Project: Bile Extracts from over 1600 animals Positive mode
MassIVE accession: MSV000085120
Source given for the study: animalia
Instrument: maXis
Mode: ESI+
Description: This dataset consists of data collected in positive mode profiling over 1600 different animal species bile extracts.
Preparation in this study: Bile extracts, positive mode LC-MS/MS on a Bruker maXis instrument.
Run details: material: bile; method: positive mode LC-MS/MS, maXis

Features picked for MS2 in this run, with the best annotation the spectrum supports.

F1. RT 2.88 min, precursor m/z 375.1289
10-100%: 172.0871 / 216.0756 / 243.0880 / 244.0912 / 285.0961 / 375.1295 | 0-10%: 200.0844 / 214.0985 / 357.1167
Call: C17H19N4O6+; most likely C17H18N4O6 as [M+H]+. No structure assigned. Class: Pteridines and derivatives. (p = 0.94).
Ranked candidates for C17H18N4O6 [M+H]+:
Cc1cc2nc3c(=O)[nH]c(=O)nc-3n(CC(O)C(O)C(=O)CO)c2cc1C: 0.27
Cc1cc2nc3c(=O)[nH]c(=O)nc-3n(CC3OC(O)C(O)C3O)c2cc1C: 0.06
something else: 0.67

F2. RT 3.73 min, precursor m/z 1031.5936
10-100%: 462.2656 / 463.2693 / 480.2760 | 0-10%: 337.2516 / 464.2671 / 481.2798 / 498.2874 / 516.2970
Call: Composition C52H91N2O14S2+; not identified further. Class: Steroids and steroid derivatives. (p = 1.00).
Ranked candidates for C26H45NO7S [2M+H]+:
Taurocholic acid, CC(CCC(=O)NCCS(=O)(=O)O)C1CCC2C3C(O)CC4CC(O)CCC4(C)C3CC(O)C12C: 0.30
CC1CC(O)CC2CC(O)C3C(CC(O)C4(C)C(C(C)CCC(=O)NCCS(=O)(=O)O)CCC34)C12: 0.03
something else: 0.67

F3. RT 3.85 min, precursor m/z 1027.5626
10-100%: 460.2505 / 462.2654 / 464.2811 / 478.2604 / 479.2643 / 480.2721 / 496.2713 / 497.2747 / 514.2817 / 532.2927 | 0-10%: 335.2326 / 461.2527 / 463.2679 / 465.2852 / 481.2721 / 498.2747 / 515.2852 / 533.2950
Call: Composition C52H87N2O14S2+; not identified further. Class: Steroids and steroid derivatives. (p = 0.99)

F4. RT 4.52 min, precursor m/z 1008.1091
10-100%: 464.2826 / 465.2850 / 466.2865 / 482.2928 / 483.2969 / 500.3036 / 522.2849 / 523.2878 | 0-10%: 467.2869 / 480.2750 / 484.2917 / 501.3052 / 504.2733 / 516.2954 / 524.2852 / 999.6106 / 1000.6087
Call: Unassigned.

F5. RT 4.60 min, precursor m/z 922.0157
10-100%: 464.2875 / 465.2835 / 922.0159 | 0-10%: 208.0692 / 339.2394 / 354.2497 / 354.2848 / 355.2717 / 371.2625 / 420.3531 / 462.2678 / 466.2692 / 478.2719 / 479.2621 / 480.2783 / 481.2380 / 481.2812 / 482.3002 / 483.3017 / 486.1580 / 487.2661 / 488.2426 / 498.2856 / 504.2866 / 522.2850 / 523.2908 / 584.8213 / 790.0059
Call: Not annotated.

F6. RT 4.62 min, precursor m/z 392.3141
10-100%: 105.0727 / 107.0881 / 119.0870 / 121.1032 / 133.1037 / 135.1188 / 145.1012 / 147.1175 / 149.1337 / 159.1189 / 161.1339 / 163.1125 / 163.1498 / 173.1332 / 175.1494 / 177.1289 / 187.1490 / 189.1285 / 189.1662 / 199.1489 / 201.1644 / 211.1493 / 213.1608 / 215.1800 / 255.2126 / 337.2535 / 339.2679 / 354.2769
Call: C24H42NO3+; most likely C24H41NO3 as [M+H]+. No structure assigned. Class: Steroids and steroid derivatives. (p = 0.90).
Ranked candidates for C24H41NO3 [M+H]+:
CC(CCC(N)=O)C1CCC2C3C(O)CC4CC(O)CCC4(C)C3CCC12C: 0.14
CC(CCC(N)=O)C1CCC2C3CC(O)C4CC(O)CCC4(C)C3CCC12C (in silico): 0.09
something else: 0.77

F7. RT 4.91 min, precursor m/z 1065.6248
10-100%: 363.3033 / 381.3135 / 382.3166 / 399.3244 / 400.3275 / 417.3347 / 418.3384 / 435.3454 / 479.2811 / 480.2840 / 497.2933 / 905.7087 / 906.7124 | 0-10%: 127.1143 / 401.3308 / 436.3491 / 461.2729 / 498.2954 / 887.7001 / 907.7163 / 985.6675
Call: Ion formula probably C54H97O16S2+. (p = 0.65)

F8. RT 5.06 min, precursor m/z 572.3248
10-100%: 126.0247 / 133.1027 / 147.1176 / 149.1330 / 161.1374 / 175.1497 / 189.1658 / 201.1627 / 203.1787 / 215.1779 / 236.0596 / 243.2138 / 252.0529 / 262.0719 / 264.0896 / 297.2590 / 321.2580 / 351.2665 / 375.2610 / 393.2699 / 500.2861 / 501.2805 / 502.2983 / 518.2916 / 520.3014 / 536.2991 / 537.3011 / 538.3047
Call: Composition C29H50NO8S+; not identified further. Class: Steroids and steroid derivatives. (p = 0.97)
